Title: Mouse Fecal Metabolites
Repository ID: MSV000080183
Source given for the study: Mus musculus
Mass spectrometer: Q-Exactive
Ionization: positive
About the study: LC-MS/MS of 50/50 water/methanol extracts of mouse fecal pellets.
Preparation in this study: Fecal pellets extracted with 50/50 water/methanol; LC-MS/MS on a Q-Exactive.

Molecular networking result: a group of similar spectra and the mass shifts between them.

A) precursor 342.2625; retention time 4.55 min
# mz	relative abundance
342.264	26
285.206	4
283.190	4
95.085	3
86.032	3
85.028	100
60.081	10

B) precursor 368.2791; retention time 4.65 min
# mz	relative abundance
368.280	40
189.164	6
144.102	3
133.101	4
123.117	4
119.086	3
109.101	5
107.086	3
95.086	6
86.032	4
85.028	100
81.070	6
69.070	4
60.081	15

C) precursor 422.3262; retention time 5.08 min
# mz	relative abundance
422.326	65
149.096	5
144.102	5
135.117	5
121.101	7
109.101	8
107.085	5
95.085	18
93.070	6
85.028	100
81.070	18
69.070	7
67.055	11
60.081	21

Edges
C = B +C4H6 (54.047)
B = A +C2H2 (26.017)

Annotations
B: acylcarnitine; CAR 14:2; C21H37NO4; [M+H]+. The chain is known only by its carbons and double bonds.
C: Ion formula C25H44NO4+; adduct and structure open.
A: [M+H]+ of CAR 12:1, C19H35NO4 (rule-based lipid annotation). The chain is known only by its carbons and double bonds.
